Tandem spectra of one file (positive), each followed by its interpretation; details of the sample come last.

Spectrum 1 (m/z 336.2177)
121.0651 (int. 19)[C8H9O+] 147.0809 (int. 8)[C10H11O+] 152.1439 (int. 1) 159.0810 (int. 2) 173.0967 (int. 2) 215.1439 (int. 47)[C15H19O+] 260.2017 (int. 100)[C17H26NO+ (loss of C2H4O3)] 336.2181 (int. 2)[precursor]
Which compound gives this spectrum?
Composition C19H30NO4+; not identified further. Likely class: Phenol ethers. It comes off at 3.9 min.

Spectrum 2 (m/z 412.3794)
102.0918 (int. 1) 123.1176 (int. 2) 184.1708 (int. 1) 255.2337 (int. 14)[C16H31O2+] 256.2370 (int. 2) 272.2601 (int. 19)[C16H34NO2+] 273.2637 (int. 3) 301.1431 (int. 1) 312.2917 (int. 63)[C19H38NO2+] 313.2952 (int. 10) 338.3075 (int. 1) 356.3182 (int. 3)[C21H42NO3+ (loss of C4H8)] 357.3220 (int. 1) 412.3810 (int. 100)[precursor]
Best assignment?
Likely formula C25H49NO3 ([M+H]+, ion C25H50NO3+). Likely class: Fatty Acyls. It comes off at 12.6 min.
Chance of each structure for C25H49NO3 [M+H]+: CCCCCCCCCCCCCC(=O)OCCN1C(C)(C)CC(O)CC1(C)C (in silico) 18%; not listed 82%

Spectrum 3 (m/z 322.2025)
102.0919 (int. 2) 107.0494 (int. 5)[C7H7O+] 133.0655 (int. 4)[C9H9O+] 145.0656 (int. 1) 182.1187 (int. 1) 201.1281 (int. 22)[C14H17O+] 222.1503 (int. 1) 246.1860 (int. 100)[C16H24NO+ (loss of C2H4O3)] 304.1928 (int. 4)[C18H26NO3+ (loss of H2O)]
Identity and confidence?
Composition C18H28NO4+; not identified further. It comes off at 3.1 min.

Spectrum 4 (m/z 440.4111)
102.0916 (int. 1) 123.1174 (int. 2) 184.1705 (int. 1) 283.2645 (int. 11)[C18H35O2+] 300.2910 (int. 14)[C18H38NO2+] 340.3226 (int. 58)[C21H42NO2+] 366.3388 (int. 1) 384.3489 (int. 3)[C23H46NO3+ (loss of C4H8)] 440.4115 (int. 100)[precursor]
What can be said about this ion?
Likely formula C27H53NO3 ([M+H]+, ion C27H54NO3+). It comes off at 15.3 min.
Chance of each structure for C27H53NO3 [M+H]+: CCCCCCCCCCCCCCCC(=O)OCCN1C(C)(C)CC(O)CC1(C)C (in silico) 20%; not listed 80%

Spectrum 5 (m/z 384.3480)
114.0918 (int. 1) 156.1389 (int. 76)[C9H18NO+] 174.1496 (int. 5)[C9H20NO2+] 269.2486 (int. 25)[C17H33O2+] 384.3487 (int. 100)[precursor]
Best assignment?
Likely formula C23H45NO3 ([M+H]+, ion C23H46NO3+). It comes off at 13.0 min.

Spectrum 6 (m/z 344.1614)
104.0709 (int. 18)[C4H10NO2+] 114.0666 (int. 1) 128.0824 (int. 5)[C5H10N3O+] 146.0931 (int. 100)[C5H12N3O2+] 171.0813 (int. 14)[C12H11O+] 172.0724 (int. 3) 216.1029 (int. 6)[C13H14NO2+] 344.1620 (int. 68)[precursor]
What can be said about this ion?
Likely formula C18H21N3O4 ([M+H]+, ion C18H22N3O4+). It comes off at 3.1 min.
Chance of each structure for C18H21N3O4 [M+H]+: COCc1ccc(C(=O)NNC(=O)CN2CCCc3ccccc32)o1 20%; not listed 80%

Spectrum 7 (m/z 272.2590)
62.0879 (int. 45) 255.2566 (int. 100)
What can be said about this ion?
Composition C16H34NO2+; not identified further. It comes off at 7.2 min.

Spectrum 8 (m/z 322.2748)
109.1017 (int. 2)[C8H13+] 119.0864 (int. 1)[C9H11+] 121.1027 (int. 1) 123.1182 (int. 1) 133.1017 (int. 2)[C10H13+] 135.1181 (int. 1)[C10H15+] 137.1331 (int. 1) 147.1171 (int. 1) 149.1321 (int. 1)[C11H17+] 175.1500 (int. 2) 181.1206 (int. 2) 182.1420 (int. 2) 185.1321 (int. 1) 189.1647 (int. 1) 213.1645 (int. 1) 222.1921 (int. 1) 227.1806 (int. 2) 231.1755 (int. 2) 245.1908 (int. 2) 259.2428 (int. 3) 269.2274 (int. 21)[C20H29+ (loss of 2 H2O + NH3)] 287.2379 (int. 100)[C20H31O+ (loss of H2O + NH3)] 304.2395 (int. 1) 305.2488 (int. 50)[C20H33O2+ (loss of NH3)]
Identity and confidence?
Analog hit: Oxandrolone | CC12COC(=O)CC1CCC1C2CCC2(C)C1CCC2(C)O | [M+NH4]+ | delta -1.9793 | +CH2 -O. (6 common, 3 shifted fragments) Formula C20H32O2, [M+NH4]+. Treat the relationship as a lead only. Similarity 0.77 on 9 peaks. It comes off at 6.7 min.

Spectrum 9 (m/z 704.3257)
104.1072 (int. 5)[C5H14NO+] 108.0266 (int. 4) 133.0859 (int. 12) 163.9280 (int. 3) 167.8518 (int. 3) 198.9920 (int. 8) 228.1079 (int. 3) 296.2720 (int. 3) 331.0871 (int. 11) 387.1505 (int. 43) 389.1490 (int. 5) 425.3223 (int. 3) 519.1147 (int. 8)[C26H17F2N4O6+] 563.1666 (int. 4) 564.1642 (int. 7) 567.2267 (int. 3) 575.1757 (int. 51)[C30H25F2N4O6+] 592.2533 (int. 4) 610.6409 (int. 3) 615.5252 (int. 3) 631.2372 (int. 100)[C34H33F2N4O6+ (loss of C4H11N)] 648.2532 (int. 8) 658.2996 (int. 3) 687.2989 (int. 38)[C38H41F2N4O6+ (loss of NH3)]
Identity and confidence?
Level 4: C38H44F2N5O6+. It comes off at 9.8 min.

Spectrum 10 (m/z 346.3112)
91.0543 (int. 20)[C7H7+] 109.1016 (int. 1) 119.0860 (int. 33)[C9H11+] 136.1127 (int. 43)[C9H14N+] 228.2332 (int. 26)[C14H30NO+] 346.3120 (int. 100)[precursor]
Annotation?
Likely formula C23H39NO ([M+H]+, ion C23H40NO+). It comes off at 9.9 min.
Chance of each structure for C23H39NO [M+H]+: N-(2-phenylpropyl)tetradecanamide, CCCCCCCCCCCCCC(=O)NCC(C)c1ccccc1 8%; N-[(2R)-1-phenylpropan-2-yl]tetradecanamide, CCCCCCCCCCCCCC(=O)NC(C)Cc1ccccc1 (in silico) 3%; not listed 89%

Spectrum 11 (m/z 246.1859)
107.0493 (int. 24)[C7H7O+] 107.0855 (int. 1) 119.0491 (int. 1) 121.0651 (int. 2) 131.0499 (int. 1) 133.0652 (int. 27)[C9H9O+] 145.0653 (int. 7)[C10H9O+] 152.1439 (int. 1) 159.0810 (int. 7)[C11H11O+ (loss of C5H13N)] 173.0964 (int. 2) 201.1280 (int. 57)[C14H17O+ (loss of C2H7N)] 246.1859 (int. 100)[precursor]
Identity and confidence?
Composition C16H24NO+; not identified further. It comes off at 3.3 min.

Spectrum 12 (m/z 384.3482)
95.0856 (int. 1) 156.1389 (int. 26)[C9H18NO+] 174.1496 (int. 2)[C9H20NO2+] 211.2067 (int. 1) 269.2486 (int. 45)[C17H33O2+] 384.3486 (int. 100)[precursor]
Which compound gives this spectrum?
Likely formula C23H45NO3 ([M+H]+, ion C23H46NO3+). Likely class: Fatty Acyls. It comes off at 12.2 min.

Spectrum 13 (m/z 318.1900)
91.0162 (int. 2) 95.0858 (int. 6)[C7H11+] 97.0648 (int. 46)[C6H9O+] 99.0441 (int. 100)[C5H7O2+] 101.0598 (int. 13)[C5H9O2+] 109.0022 (int. 3) 109.0654 (int. 5)[C7H9O+] 111.0445 (int. 3) 113.0598 (int. 8)[C6H9O2+] 115.0755 (int. 37)[C6H11O2+] 123.0807 (int. 6)[C8H11O+] 125.0599 (int. 6)[C7H9O2+] 127.0756 (int. 4)[C7H11O2+] 139.0527 (int. 3) 141.0917 (int. 5)[C8H13O2+] 143.0703 (int. 5)[C7H11O3+] 145.0502 (int. 5)[C6H9O4+] 155.1073 (int. 3) 157.0864 (int. 64)[C8H13O3+] 165.0355 (int. 3) 165.0912 (int. 5)[C10H13O2+] 169.0863 (int. 9)[C9H13O3+] 187.0944 (int. 3) 203.0920 (int. 4)[C9H15O5+] 207.8655 (int. 3) 242.2428 (int. 3) 283.0836 (int. 4) 300.1965 (int. 3) 301.1649 (int. 5)[C15H25O6+ (loss of NH3)] 318.1913 (int. 27)[precursor]
What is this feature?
Likely formula C15H24O6 ([M+NH4]+, ion C15H28NO6+). It comes off at 0.1 min.

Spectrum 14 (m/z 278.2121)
121.0652 (int. 16)[C8H9O+] 147.0811 (int. 5)[C10H11O+] 159.0813 (int. 1) 173.0966 (int. 1) 215.1440 (int. 30)[C15H19O+ (loss of C2H9NO)] 260.2019 (int. 100)[C17H26NO+ (loss of H2O)] 278.2126 (int. 62)[precursor]
Annotation?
[M+H]+ of C17H27NO2: Venlafaxine, COc1ccc(C(CN(C)C)C2(O)CCCCC2)cc1. Likely class: Phenol ethers. It comes off at 3.3 min.
Chance of each structure for C17H27NO2 [M+H]+: Venlafaxine, COc1ccc(C(CN(C)C)C2(O)CCCCC2)cc1 91%; not listed 9%

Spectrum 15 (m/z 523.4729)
95.0856 (int. 54)[C7H11+] 97.1012 (int. 14)[C7H13+] 99.0802 (int. 1) 99.1164 (int. 1) 109.1014 (int. 39)[C8H13+] 111.1171 (int. 9)[C8H15+] 112.0763 (int. 1) 121.1014 (int. 1) 123.1172 (int. 23)[C9H15+] 125.1330 (int. 2) 137.1330 (int. 11)[C10H17+] 151.1488 (int. 4)[C11H19+] 165.1640 (int. 2)[C12H21+] 183.1752 (int. 4)[C12H23O+] 193.1962 (int. 3)[C14H25+] 211.2064 (int. 19)[C14H27O+] 221.2269 (int. 3)[C16H29+] 225.2221 (int. 1) 239.2377 (int. 11)[C16H31O+] 267.2697 (int. 1) 523.4735 (int. 100)[precursor]
Annotation?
Composition C33H63O4+; not identified further. Likely class: Glycerolipids. It comes off at 21.8 min.

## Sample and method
Organism: Homo sapiens
Acquired on: LTQ Velos ETD
Preparation in this study: Modified Folch (MPLEx) extraction of 200 µL CSF; lipids reconstituted in methanol, CSH C18 UPLC, Velos-ETD Orbitrap, positive mode, HCD and CID fragmentation.
Sample metadata: material: cerebrospinal fluid; clinical group: reference population (no known metabolic disease); method: lipidomics LC-MS/MS positive mode
Study: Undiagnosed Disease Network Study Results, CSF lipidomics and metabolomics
